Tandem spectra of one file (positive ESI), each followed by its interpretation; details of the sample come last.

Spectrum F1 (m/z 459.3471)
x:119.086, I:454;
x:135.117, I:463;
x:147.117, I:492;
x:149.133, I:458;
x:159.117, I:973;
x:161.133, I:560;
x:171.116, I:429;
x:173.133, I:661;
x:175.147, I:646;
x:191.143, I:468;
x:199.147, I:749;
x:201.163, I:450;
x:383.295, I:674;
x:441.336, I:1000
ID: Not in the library, but it fragments like a known compound (CC1CCC2(C(=O)O)CCC3(C)C(=CCC4C5(C)C(O)C(O)C(O)C(C)(C)C5CCC43C)C2C1(C)O) offset by -46.0055 = -CH2O2. That gives C29H46O4 ([M+H]+). The link is tentative. Elutes at 5.6 min.
Peaks: 441.336 C29H45O3+; 201.163 C15H21+; 199.147 C15H19+; 191.143 C13H19O+; 175.147 C13H19+; 173.133 C13H17+; 171.116 C13H15+; 161.133 C12H17+; 159.117 C12H15+; 149.133 C11H17+; 147.117 C11H15+; 135.117 C10H15+; 119.086 C9H11+

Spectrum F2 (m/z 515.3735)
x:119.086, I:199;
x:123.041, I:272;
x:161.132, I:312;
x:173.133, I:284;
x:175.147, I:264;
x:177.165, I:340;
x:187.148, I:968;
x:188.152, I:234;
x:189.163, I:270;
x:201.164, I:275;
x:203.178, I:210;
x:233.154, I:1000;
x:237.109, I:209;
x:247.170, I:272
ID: C32H51O5+; most likely C32H50O5 as [M+H]+. No structure assigned. Elutes at 7.7 min.
Structure candidates for C32H50O5 [M+H]+, most likely first: 0.04 COC(=O)C12CCC(C)C(C)C1C1=CCC3C4(C)CC(O)C5OCOCC5(C)C4CCC3(C)C1(C)CC2; 0.03 COC(=O)C12CCC(C)C(C)C1C1=CCC3C4(C)CCC(O)C(C)(C(=O)OC)C4CCC3(C)C1(C)CC2; 0.03 C=C(C)C1CCC2(C(=O)OC)CCC3(C)C(CCC4C5(C)C(C(=O)OC)C(O)C(C)(C)C5CCC43C)C12; 0.90 none of these
Peaks: 247.170 C16H23O2+; 233.154 C15H21O2+; 203.178 C15H23+; 201.164 C15H21+; 189.163 C14H21+; 187.148 C14H19+; 177.165 C13H21+; 175.147 C13H19+; 173.133 C13H17+; 161.132 C12H17+; 119.086 C9H11+

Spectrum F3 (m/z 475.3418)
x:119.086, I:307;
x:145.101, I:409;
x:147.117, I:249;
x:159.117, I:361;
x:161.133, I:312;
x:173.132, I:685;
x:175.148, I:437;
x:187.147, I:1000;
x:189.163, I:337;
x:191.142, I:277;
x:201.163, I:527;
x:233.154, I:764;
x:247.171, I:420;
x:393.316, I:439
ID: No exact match. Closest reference: ilexgeninA, CC1CCC2(C(=O)O)CCC3(C)C(=CCC4C5(C)CCC(O)C(C)(C(=O)O)C5CCC43C)C2C1(C)O ([M+H]+ 503.3367), shifted by -27.9949 (-CO). Formula C29H46O5, [M+H]+. The formula is firmer than the structure. Elutes at 5.2 min.
Peaks: 393.316 C28H41O+; 247.171 C16H23O2+; 201.163 C15H21+; 191.142 C13H19O+; 189.163 C14H21+; 187.147 C14H19+; 175.148 C13H19+; 173.132 C13H17+; 161.133 C12H17+; 159.117 C12H15+; 147.117 C11H15+; 145.101 C11H13+; 119.086 C9H11+

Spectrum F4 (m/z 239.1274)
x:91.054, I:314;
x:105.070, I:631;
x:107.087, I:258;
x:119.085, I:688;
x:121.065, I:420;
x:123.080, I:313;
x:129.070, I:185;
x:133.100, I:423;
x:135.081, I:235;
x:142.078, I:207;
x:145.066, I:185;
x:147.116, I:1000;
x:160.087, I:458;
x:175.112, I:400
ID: C13H19O4+; most likely C13H18O4 as [M+H]+. No structure assigned. Elutes at 3.0 min.
Peaks: 175.112 C12H15O+; 147.116 C11H15+; 135.081 C9H11O+; 129.070 C10H9+; 123.080 C8H11O+; 119.085 C9H11+; 107.087 C8H11+; 105.070 C8H9+; 91.054 C7H7+

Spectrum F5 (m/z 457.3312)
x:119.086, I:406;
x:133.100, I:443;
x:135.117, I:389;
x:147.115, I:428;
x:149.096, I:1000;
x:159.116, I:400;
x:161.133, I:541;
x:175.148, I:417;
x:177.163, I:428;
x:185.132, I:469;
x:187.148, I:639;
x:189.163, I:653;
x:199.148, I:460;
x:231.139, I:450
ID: C29H45O4+; most likely C29H44O4 as [M+H]+. No structure assigned. Elutes at 6.2 min.
Structure candidates for C29H44O4 [M+H]+, most likely first: 0.11 30-Norhederagenin, C=C1CCC2(C(=O)O)CCC3(C)C(=CCC4C5(C)CCC(O)C(C)(CO)C5CCC43C)C2C1; 0.04 CC(C)=CCCC1=C2C(CC3(C)C2CC(O)C2C4(C)CCC(O)C(C)C4CCC23C)OC1=O; 0.85 none of these
Peaks: 231.139 C15H19O2+; 199.148 C15H19+; 189.163 C14H21+; 187.148 C14H19+; 185.132 C14H17+; 177.163 C13H21+; 175.148 C13H19+; 161.133 C12H17+; 159.116 C12H15+; 149.096 C10H13O+; 147.115 C11H15+; 135.117 C10H15+; 133.100 C10H13+; 119.086 C9H11+

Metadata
Organism or sample type: Ceratotherium simum simum
Mass spectrometer: maXis
Preparation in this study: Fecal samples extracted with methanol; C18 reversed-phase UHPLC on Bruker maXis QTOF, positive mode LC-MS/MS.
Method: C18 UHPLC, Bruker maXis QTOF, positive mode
Material: feces
Extract: methanol
Study: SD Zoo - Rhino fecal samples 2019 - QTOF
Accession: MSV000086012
